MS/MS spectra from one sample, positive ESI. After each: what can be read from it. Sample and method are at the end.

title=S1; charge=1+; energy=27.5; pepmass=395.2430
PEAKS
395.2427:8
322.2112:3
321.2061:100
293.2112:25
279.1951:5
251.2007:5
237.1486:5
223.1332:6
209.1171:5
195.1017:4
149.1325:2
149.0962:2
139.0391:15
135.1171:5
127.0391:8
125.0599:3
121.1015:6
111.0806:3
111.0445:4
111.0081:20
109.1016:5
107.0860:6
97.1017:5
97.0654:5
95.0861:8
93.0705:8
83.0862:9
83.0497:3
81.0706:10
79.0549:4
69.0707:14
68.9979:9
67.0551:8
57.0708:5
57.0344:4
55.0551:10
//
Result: Ion C22H35O6+, likely [M+H]+ of C22H34O6; structure open.
Assigned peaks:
  55.0551 C4H7+
  57.0708 C4H9+
  67.0551 C5H7+
  68.9979 C3HO2+
  69.0707 C5H9+
  79.0549 C6H7+
  81.0706 C6H9+
  83.0862 C6H11+
  93.0705 C7H9+
  95.0861 C7H11+
  97.0654 C6H9O+
  97.1017 C7H13+
  107.0860 C8H11+
  109.1016 C8H13+
  111.0081 C5H3O3+
  121.1015 C9H13+
  127.0391 C6H7O3+
  135.1171 C10H15+
  139.0391 C7H7O3+
  209.1171 C12H17O3+ (C10H18O3 lost)
  223.1332 C13H19O3+ (C9H16O3 lost)
  237.1486 C14H21O3+ (C8H14O3 lost)
  251.2007 C16H27O2+ (C6H8O4 lost)
  293.2112 C18H29O3+ (C4H6O3 lost)
  321.2061 C19H29O4+ (C3H6O2 lost)
  395.2427 precursor

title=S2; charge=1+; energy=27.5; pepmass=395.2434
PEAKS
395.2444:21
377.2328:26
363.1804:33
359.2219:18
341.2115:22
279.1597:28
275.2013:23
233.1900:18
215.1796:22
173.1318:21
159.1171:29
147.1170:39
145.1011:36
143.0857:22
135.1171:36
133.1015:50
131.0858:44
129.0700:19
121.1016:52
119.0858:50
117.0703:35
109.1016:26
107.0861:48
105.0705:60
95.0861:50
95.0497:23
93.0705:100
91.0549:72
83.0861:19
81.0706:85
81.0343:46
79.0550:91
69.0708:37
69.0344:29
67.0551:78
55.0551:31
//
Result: The ion is C22H35O6+.
Assigned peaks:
  55.0551 C4H7+
  67.0551 C5H7+
  69.0344 C4H5O+
  69.0708 C5H9+
  79.0550 C6H7+
  81.0343 C5H5O+
  81.0706 C6H9+
  83.0861 C6H11+
  91.0549 C7H7+
  93.0705 C7H9+
  95.0497 C6H7O+
  95.0861 C7H11+
  105.0705 C8H9+
  107.0861 C8H11+
  109.1016 C8H13+
  117.0703 C9H9+
  119.0858 C9H11+
  121.1016 C9H13+
  129.0700 C10H9+
  131.0858 C10H11+
  133.1015 C10H13+
  135.1171 C10H15+
  143.0857 C11H11+
  145.1011 C11H13+
  147.1170 C11H15+
  159.1171 C12H15+
  215.1796 C16H23+ (C6H12O6 lost)
  233.1900 C16H25O+ (C6H10O5 lost)
  275.2013 C18H27O2+ (C4H8O4 lost)
  279.1597 C16H23O4+ (C6H12O2 lost)
  341.2115 C22H29O3+ (3 H2O lost)
  359.2219 C22H31O4+ (2 H2O lost)
  377.2328 C22H33O5+ (H2O lost)
  395.2444 precursor

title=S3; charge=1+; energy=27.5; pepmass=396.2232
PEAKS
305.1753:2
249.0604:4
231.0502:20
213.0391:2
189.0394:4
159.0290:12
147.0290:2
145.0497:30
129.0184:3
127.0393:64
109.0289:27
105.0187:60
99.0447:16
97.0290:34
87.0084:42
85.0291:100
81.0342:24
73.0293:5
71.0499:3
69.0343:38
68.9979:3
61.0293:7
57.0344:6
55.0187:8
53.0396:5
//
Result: Ion C17H34NO9+, likely [M+NH4]+ of C17H30O9; structure open. Likely class: Fatty Acyls.
Assigned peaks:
  53.0396 C4H5+
  55.0187 C3H3O+
  57.0344 C3H5O+
  61.0293 C2H5O2+
  69.0343 C4H5O+
  73.0293 C3H5O2+
  81.0342 C5H5O+
  85.0291 C4H5O2+
  87.0084 C3H3O3+
  97.0290 C5H5O2+
  99.0447 C5H7O2+
  105.0187 C3H5O4+
  109.0289 C6H5O2+
  127.0393 C6H7O3+
  145.0497 C6H9O4+
  159.0290 C6H7O5+
  189.0394 C7H9O6+
Structure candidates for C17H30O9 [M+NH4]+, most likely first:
  CCCCCCCCOC1OC(COC(=O)CC(=O)O)C(O)C(O)C1O (in silico) (0.17)
  other (0.83)

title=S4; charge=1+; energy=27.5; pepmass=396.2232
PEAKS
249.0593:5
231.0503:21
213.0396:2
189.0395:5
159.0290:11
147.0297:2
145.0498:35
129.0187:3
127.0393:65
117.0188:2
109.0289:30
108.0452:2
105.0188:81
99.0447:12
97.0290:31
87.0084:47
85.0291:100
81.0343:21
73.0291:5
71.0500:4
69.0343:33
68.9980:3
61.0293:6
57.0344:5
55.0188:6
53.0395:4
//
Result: Ion C17H34NO9+, likely [M+NH4]+ of C17H30O9; structure open. Likely class: Fatty Acyls.
Assigned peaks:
  55.0188 C3H3O+
  57.0344 C3H5O+
  61.0293 C2H5O2+
  69.0343 C4H5O+
  71.0500 C4H7O+
  73.0291 C3H5O2+
  81.0343 C5H5O+
  85.0291 C4H5O2+
  87.0084 C3H3O3+
  97.0290 C5H5O2+
  99.0447 C5H7O2+
  105.0188 C3H5O4+
  109.0289 C6H5O2+
  127.0393 C6H7O3+
  145.0498 C6H9O4+
  159.0290 C6H7O5+
  189.0395 C7H9O6+
Structure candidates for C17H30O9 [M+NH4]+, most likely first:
  CCCCCCCCOC1OC(COC(=O)CC(=O)O)C(O)C(O)C1O (in silico) (0.17)
  other (0.83)

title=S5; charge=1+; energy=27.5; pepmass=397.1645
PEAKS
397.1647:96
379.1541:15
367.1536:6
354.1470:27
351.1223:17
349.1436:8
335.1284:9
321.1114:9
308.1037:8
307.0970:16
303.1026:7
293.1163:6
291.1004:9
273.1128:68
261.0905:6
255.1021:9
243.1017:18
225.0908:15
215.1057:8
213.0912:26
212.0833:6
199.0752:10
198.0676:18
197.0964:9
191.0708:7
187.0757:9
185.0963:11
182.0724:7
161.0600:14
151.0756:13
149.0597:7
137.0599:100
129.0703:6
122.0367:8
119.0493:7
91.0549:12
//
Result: The ion is C23H25O6+.
Assigned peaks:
  91.0549 C7H7+
  119.0493 C8H7O+
  129.0703 C10H9+
  137.0599 C8H9O2+
  149.0597 C9H9O2+
  151.0756 C9H11O2+
  161.0600 C10H9O2+
  185.0963 C13H13O+
  187.0757 C12H11O2+
  191.0708 C11H11O3+
  197.0964 C14H13O+
  198.0676 C13H10O2+•
  199.0752 C13H11O2+ (C10H14O4 lost)
  213.0912 C14H13O2+ (C9H12O4 lost)
  225.0908 C15H13O2+ (C8H12O4 lost)
  243.1017 C15H15O3+ (C8H10O3 lost)
  255.1021 C16H15O3+ (C7H10O3 lost)
  273.1128 C16H17O4+ (C7H8O2 lost)
  303.1026 C20H15O3+ (C3H10O3 lost)
  307.0970 C19H15O4+ (C4H10O2 lost)
  335.1284 C21H19O4+ (C2H6O2 lost)
  349.1436 C22H21O4+ (CH4O2 lost)
  354.1470 C21H22O5+•
  379.1541 C23H23O5+ (H2O lost)
  397.1647 precursor

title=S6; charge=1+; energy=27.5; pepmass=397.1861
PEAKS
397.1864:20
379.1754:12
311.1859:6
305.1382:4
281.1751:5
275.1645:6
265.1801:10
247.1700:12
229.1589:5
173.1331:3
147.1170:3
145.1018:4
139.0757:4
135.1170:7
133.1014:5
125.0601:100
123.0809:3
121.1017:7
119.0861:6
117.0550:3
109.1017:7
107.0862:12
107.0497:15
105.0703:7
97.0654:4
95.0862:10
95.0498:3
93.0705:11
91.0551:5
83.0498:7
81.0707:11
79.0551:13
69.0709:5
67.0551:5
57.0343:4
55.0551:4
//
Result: Best ion formula, uncertain: C20H29O8+.
Assigned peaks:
  55.0551 C4H7+
  67.0551 C5H7+
  69.0709 C5H9+
  79.0551 C6H7+
  81.0707 C6H9+
  83.0498 C5H7O+
  91.0551 C7H7+
  93.0705 C7H9+
  95.0862 C7H11+
  105.0703 C8H9+
  107.0497 C7H7O+
  107.0862 C8H11+
  109.1017 C8H13+
  119.0861 C9H11+
  121.1017 C9H13+
  125.0601 C7H9O2+
  133.1014 C10H13+
  135.1170 C10H15+
  145.1018 C11H13+
  229.1589 C16H21O+ (C4H8O7 lost)
  247.1700 C16H23O2+ (C4H6O6 lost)
  265.1801 C16H25O3+ (C4H4O5 lost)
  275.1645 C17H23O3+ (C3H6O5 lost)
  281.1751 C16H25O4+ (C4H4O4 lost)
  311.1859 C17H27O5+ (C3H2O3 lost)
  379.1754 C20H27O7+ (H2O lost)
  397.1864 precursor

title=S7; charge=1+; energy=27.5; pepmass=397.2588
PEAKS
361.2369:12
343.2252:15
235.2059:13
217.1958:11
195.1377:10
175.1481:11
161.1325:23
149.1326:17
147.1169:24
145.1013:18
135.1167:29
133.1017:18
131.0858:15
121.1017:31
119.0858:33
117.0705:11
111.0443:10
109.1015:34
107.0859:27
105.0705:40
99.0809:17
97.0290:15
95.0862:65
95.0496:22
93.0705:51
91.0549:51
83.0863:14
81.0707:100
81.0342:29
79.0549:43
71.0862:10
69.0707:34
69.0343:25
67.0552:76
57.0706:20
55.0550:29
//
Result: The ion is C22H37O6+.
Assigned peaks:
  55.0550 C4H7+
  57.0706 C4H9+
  67.0552 C5H7+
  69.0343 C4H5O+
  69.0707 C5H9+
  71.0862 C5H11+
  79.0549 C6H7+
  81.0342 C5H5O+
  81.0707 C6H9+
  83.0863 C6H11+
  91.0549 C7H7+
  93.0705 C7H9+
  95.0496 C6H7O+
  95.0862 C7H11+
  97.0290 C5H5O2+
  99.0809 C6H11O+
  105.0705 C8H9+
  107.0859 C8H11+
  109.1015 C8H13+
  111.0443 C6H7O2+
  117.0705 C9H9+
  119.0858 C9H11+
  121.1017 C9H13+
  131.0858 C10H11+
  133.1017 C10H13+
  135.1167 C10H15+
  145.1013 C11H13+
  147.1169 C11H15+
  149.1326 C11H17+
  161.1325 C12H17+
  175.1481 C13H19+
  195.1377 C12H19O2+
  217.1958 C16H25+ (C6H12O6 lost)
  235.2059 C16H27O+ (C6H10O5 lost)

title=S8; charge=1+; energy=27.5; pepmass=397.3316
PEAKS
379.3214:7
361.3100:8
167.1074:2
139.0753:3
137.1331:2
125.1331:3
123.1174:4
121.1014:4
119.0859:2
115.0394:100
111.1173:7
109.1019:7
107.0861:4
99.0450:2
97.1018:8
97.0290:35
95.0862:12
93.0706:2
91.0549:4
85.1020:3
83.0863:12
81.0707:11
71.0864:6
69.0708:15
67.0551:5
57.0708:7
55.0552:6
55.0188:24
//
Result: The ion is C24H45O4+.
Assigned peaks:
  55.0188 C3H3O+
  55.0552 C4H7+
  57.0708 C4H9+
  67.0551 C5H7+
  69.0708 C5H9+
  71.0864 C5H11+
  81.0707 C6H9+
  83.0863 C6H11+
  95.0862 C7H11+
  97.0290 C5H5O2+
  97.1018 C7H13+
  109.1019 C8H13+
  111.1173 C8H15+
  115.0394 C5H7O3+
  121.1014 C9H13+
  123.1174 C9H15+
  379.3214 C24H43O3+ (H2O lost)

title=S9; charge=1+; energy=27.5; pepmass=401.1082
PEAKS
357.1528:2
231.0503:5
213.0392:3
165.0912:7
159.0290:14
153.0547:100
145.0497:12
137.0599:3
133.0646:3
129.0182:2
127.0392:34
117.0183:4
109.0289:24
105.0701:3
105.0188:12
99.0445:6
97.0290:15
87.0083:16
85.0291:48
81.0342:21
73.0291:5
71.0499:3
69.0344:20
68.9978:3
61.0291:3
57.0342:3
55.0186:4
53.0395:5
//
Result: Ion C17H21O11+, likely [M+H]+ of C17H20O11; structure open. Likely class: Organooxygen compounds.
Assigned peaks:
  53.0395 C4H5+
  55.0186 C3H3O+
  69.0344 C4H5O+
  73.0291 C3H5O2+
  81.0342 C5H5O+
  85.0291 C4H5O2+
  87.0083 C3H3O3+
  97.0290 C5H5O2+
  99.0445 C5H7O2+
  105.0188 C3H5O4+
  109.0289 C6H5O2+
  127.0392 C6H7O3+
  145.0497 C6H9O4+
  153.0547 C8H9O3+
  159.0290 C6H7O5+
  165.0912 C10H13O2+
  231.0503 C9H11O7+ (C8H10O4 lost)

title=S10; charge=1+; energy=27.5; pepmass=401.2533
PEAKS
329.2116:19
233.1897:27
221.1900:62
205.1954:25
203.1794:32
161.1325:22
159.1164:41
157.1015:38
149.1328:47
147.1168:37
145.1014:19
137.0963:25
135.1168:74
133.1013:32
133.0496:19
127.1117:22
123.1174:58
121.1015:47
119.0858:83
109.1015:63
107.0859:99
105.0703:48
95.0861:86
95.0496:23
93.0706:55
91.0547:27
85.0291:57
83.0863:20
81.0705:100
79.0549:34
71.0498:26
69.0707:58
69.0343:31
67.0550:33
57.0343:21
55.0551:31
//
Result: Ion C21H37O7+, likely [M+H]+ of C21H36O7; structure open.
Assigned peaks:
  55.0551 C4H7+
  57.0343 C3H5O+
  67.0550 C5H7+
  69.0343 C4H5O+
  69.0707 C5H9+
  71.0498 C4H7O+
  79.0549 C6H7+
  81.0705 C6H9+
  83.0863 C6H11+
  85.0291 C4H5O2+
  91.0547 C7H7+
  93.0706 C7H9+
  95.0496 C6H7O+
  95.0861 C7H11+
  105.0703 C8H9+
  107.0859 C8H11+
  109.1015 C8H13+
  119.0858 C9H11+
  121.1015 C9H13+
  123.1174 C9H15+
  127.1117 C8H15O+
  133.0496 C5H9O4+
  133.1013 C10H13+
  135.1168 C10H15+
  137.0963 C9H13O+
  145.1014 C11H13+
  147.1168 C11H15+
  149.1328 C11H17+
  157.1015 C12H13+
  159.1164 C12H15+
  161.1325 C12H17+
  203.1794 C15H23+ (C6H14O7 lost)
  205.1954 C15H25+ (C6H12O7 lost)
  221.1900 C15H25O+ (C6H12O6 lost)
  233.1897 C16H25O+ (C5H12O6 lost)
  329.2116 C21H29O3+ (H8O4 lost)

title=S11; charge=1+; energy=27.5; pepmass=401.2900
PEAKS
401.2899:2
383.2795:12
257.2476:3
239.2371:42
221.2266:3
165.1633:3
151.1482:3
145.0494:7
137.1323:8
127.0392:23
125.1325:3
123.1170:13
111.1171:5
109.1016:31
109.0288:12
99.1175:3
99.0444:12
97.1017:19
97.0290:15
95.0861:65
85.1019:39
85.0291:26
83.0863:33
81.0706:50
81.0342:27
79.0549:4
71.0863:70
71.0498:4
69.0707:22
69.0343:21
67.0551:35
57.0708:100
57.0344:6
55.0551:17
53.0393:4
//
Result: The ion is C22H41O6+.
Assigned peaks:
  53.0393 C4H5+
  55.0551 C4H7+
  57.0344 C3H5O+
  57.0708 C4H9+
  67.0551 C5H7+
  69.0343 C4H5O+
  69.0707 C5H9+
  71.0498 C4H7O+
  71.0863 C5H11+
  81.0342 C5H5O+
  81.0706 C6H9+
  83.0863 C6H11+
  85.0291 C4H5O2+
  85.1019 C6H13+
  95.0861 C7H11+
  97.0290 C5H5O2+
  97.1017 C7H13+
  99.0444 C5H7O2+
  109.0288 C6H5O2+
  109.1016 C8H13+
  111.1171 C8H15+
  123.1170 C9H15+
  127.0392 C6H7O3+
  137.1323 C10H17+
  145.0494 C6H9O4+
  239.2371 C16H31O+ (C6H10O5 lost)
  383.2795 C22H39O5+ (H2O lost)
  401.2899 precursor

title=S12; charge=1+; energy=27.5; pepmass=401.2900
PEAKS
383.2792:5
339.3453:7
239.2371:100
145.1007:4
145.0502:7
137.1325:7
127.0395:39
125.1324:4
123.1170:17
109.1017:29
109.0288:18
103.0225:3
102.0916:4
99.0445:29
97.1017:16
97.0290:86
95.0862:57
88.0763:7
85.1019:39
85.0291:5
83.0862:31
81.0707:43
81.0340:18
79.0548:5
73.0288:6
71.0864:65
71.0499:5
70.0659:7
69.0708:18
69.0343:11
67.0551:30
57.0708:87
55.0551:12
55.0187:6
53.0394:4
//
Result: The ion is C22H41O6+.
Assigned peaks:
  55.0187 C3H3O+
  55.0551 C4H7+
  57.0708 C4H9+
  67.0551 C5H7+
  69.0343 C4H5O+
  69.0708 C5H9+
  71.0499 C4H7O+
  71.0864 C5H11+
  73.0288 C3H5O2+
  79.0548 C6H7+
  81.0340 C5H5O+
  81.0707 C6H9+
  83.0862 C6H11+
  85.0291 C4H5O2+
  85.1019 C6H13+
  95.0862 C7H11+
  97.0290 C5H5O2+
  97.1017 C7H13+
  99.0445 C5H7O2+
  109.0288 C6H5O2+
  109.1017 C8H13+
  123.1170 C9H15+
  125.1324 C9H17+
  127.0395 C6H7O3+
  137.1325 C10H17+
  145.0502 C6H9O4+
  239.2371 C16H31O+ (C6H10O5 lost)

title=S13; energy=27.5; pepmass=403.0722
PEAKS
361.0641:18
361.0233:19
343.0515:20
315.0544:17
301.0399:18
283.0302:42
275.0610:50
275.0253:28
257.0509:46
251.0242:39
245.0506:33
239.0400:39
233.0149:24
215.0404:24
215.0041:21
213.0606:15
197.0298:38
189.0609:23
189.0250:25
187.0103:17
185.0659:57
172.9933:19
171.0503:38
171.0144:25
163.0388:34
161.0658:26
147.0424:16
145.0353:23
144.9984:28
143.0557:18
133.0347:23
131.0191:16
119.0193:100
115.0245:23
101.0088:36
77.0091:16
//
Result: No confident match or formula.

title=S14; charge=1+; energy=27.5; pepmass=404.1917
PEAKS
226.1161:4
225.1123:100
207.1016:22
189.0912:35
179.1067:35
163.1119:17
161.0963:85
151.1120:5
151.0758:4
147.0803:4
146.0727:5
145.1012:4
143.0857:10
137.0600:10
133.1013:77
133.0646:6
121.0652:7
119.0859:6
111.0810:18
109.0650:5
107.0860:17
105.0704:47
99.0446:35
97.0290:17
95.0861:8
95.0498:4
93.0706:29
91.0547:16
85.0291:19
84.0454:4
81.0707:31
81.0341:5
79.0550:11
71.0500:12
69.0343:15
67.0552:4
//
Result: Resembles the [M+NH4]+ spectrum of Deoxyloganic acid (Not validated) (CC1CCC2C(C(=O)O)=COC(OC3OC(CO)C(O)C(O)C3O)C12, m/z 378.1759); the precursor differs by +C2H2. (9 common, 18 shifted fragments) Likely C18H26O9, observed as [M+NH4]+. Treat the relationship as a lead only. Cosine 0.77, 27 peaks.
Assigned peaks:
  67.0552 C5H7+
  69.0343 C4H5O+
  79.0550 C6H7+
  81.0341 C5H5O+
  81.0707 C6H9+
  91.0547 C7H7+
  93.0706 C7H9+
  95.0498 C6H7O+
  95.0861 C7H11+
  97.0290 C5H5O2+
  105.0704 C8H9+
  107.0860 C8H11+
  109.0650 C7H9O+
  111.0810 C7H11O+
  119.0859 C9H11+
  121.0652 C8H9O+
  133.0646 C9H9O+
  133.1013 C10H13+
  143.0857 C11H11+
  145.1012 C11H13+
  151.0758 C9H11O2+
  161.0963 C11H13O+
  163.1119 C11H15O+
  179.1067 C11H15O2+
  189.0912 C12H13O2+
  207.1016 C12H15O3+ (C6H15NO6 lost)
  225.1123 C12H17O4+ (C6H13NO5 lost)

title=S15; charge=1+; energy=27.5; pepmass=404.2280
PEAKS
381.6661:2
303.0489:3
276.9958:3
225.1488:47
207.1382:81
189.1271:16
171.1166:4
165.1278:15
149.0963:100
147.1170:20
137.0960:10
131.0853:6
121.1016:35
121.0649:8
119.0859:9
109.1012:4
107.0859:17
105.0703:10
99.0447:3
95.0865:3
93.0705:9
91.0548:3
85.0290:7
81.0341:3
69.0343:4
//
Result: Ion C19H34NO8+, likely [M+NH4]+ of C19H30O8; structure open. Likely class: Prenol lipids.
Assigned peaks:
  85.0290 C4H5O2+
  93.0705 C7H9+
  105.0703 C8H9+
  107.0859 C8H11+
  119.0859 C9H11+
  121.0649 C8H9O+
  121.1016 C9H13+
  131.0853 C10H11+
  137.0960 C9H13O+
  147.1170 C11H15+
  149.0963 C10H13O+
  165.1278 C11H17O+
  171.1166 C13H15+
  189.1271 C13H17O+
  207.1382 C13H19O2+ (C6H15NO6 lost)
  225.1488 C13H21O3+ (C6H13NO5 lost)

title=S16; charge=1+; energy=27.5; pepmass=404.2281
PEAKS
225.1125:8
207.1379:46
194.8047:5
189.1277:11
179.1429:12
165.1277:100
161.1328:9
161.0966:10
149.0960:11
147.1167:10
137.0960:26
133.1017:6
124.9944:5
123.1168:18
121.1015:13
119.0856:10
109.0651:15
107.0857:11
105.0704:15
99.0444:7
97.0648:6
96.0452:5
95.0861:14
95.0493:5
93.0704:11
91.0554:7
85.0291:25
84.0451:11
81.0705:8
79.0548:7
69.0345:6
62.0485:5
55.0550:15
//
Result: Ion C19H34NO8+, likely [M+NH4]+ of C19H30O8; structure open.
Assigned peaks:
  55.0550 C4H7+
  69.0345 C4H5O+
  79.0548 C6H7+
  81.0705 C6H9+
  85.0291 C4H5O2+
  91.0554 C7H7+
  93.0704 C7H9+
  95.0493 C6H7O+
  95.0861 C7H11+
  97.0648 C6H9O+
  99.0444 C5H7O2+
  105.0704 C8H9+
  107.0857 C8H11+
  109.0651 C7H9O+
  119.0856 C9H11+
  121.1015 C9H13+
  123.1168 C9H15+
  133.1017 C10H13+
  137.0960 C9H13O+
  147.1167 C11H15+
  149.0960 C10H13O+
  161.0966 C11H13O+
  161.1328 C12H17+
  165.1277 C11H17O+
  179.1429 C12H19O+
  189.1277 C13H17O+
  207.1379 C13H19O2+ (C6H15NO6 lost)
  225.1125 C12H17O4+ (C7H17NO4 lost)
Structure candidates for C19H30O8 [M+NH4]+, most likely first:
  CC(=O)CCC1=C(C)C(=O)C(OC2OC(CO)C(O)C(O)C2O)CC1(C)C (0.07)
  CC(=O)C=CC12OC1(C)CC(OC1OC(CO)C(O)C(O)C1O)CC2(C)C (0.03)
  other (0.90)

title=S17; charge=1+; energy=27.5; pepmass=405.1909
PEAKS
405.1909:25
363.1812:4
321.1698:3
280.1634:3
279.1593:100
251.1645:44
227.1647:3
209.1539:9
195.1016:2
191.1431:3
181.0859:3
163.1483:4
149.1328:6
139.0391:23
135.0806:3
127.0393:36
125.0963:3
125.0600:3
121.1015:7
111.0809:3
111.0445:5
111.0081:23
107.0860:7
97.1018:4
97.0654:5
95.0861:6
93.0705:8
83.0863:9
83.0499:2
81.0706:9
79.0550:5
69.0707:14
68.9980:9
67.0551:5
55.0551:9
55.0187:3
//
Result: Ion C22H29O7+, likely [M+H]+ of C22H28O7; structure open.
Assigned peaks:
  55.0551 C4H7+
  67.0551 C5H7+
  68.9980 C3HO2+
  69.0707 C5H9+
  79.0550 C6H7+
  81.0706 C6H9+
  83.0863 C6H11+
  93.0705 C7H9+
  95.0861 C7H11+
  97.0654 C6H9O+
  97.1018 C7H13+
  107.0860 C8H11+
  111.0081 C5H3O3+
  111.0445 C6H7O2+
  121.1015 C9H13+
  127.0393 C6H7O3+
  139.0391 C7H7O3+
  149.1328 C11H17+
  163.1483 C12H19+
  209.1539 C13H21O2+ (C9H8O5 lost)
  251.1645 C15H23O3+ (C7H6O4 lost)
  279.1593 C16H23O4+ (C6H6O3 lost)
  405.1909 precursor
Structure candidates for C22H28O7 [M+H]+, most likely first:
  O=C(CCCCCCCCCCc1cc(O)cc(=O)o1)Cc1cc(O)cc(=O)o1 (in silico) (0.19)
  O=C(CCCCCCCCCCc1cc(O)cc(=O)o1)c1c(O)cc(O)cc1O (in silico) (0.04)
  other (0.77)

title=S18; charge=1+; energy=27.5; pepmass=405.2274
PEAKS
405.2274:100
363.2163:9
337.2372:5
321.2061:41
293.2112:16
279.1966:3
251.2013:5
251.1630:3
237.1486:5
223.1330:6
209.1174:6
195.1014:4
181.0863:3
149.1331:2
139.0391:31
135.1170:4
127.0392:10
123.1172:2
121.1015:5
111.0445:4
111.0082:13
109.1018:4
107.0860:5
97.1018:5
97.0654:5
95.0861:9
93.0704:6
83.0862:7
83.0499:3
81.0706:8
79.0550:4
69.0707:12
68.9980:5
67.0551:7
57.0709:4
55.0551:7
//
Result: Ion C23H33O6+, likely [M+H]+ of C23H32O6; structure open.
Assigned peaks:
  55.0551 C4H7+
  57.0709 C4H9+
  67.0551 C5H7+
  68.9980 C3HO2+
  69.0707 C5H9+
  79.0550 C6H7+
  81.0706 C6H9+
  83.0499 C5H7O+
  83.0862 C6H11+
  93.0704 C7H9+
  95.0861 C7H11+
  97.0654 C6H9O+
  97.1018 C7H13+
  107.0860 C8H11+
  109.1018 C8H13+
  111.0082 C5H3O3+
  111.0445 C6H7O2+
  121.1015 C9H13+
  123.1172 C9H15+
  127.0392 C6H7O3+
  135.1170 C10H15+
  139.0391 C7H7O3+
  149.1331 C11H17+
  181.0863 C10H13O3+
  195.1014 C11H15O3+
  209.1174 C12H17O3+ (C11H16O3 lost)
  223.1330 C13H19O3+ (C10H14O3 lost)
  237.1486 C14H21O3+ (C9H12O3 lost)
  251.2013 C16H27O2+ (C7H6O4 lost)
  279.1966 C17H27O3+ (C6H6O3 lost)
  293.2112 C18H29O3+ (C5H4O3 lost)
  321.2061 C19H29O4+ (C4H4O2 lost)
  405.2274 precursor
Structure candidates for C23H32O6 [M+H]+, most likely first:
  O=c1cc(O)cc(CCCCCCCCCCCCCc2cc(O)cc(=O)o2)o1 (in silico) (0.19)
  other (0.81)

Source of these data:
Species named by the depositors: Nephrolepis auriculata
Instrument: Q Exactive
Study: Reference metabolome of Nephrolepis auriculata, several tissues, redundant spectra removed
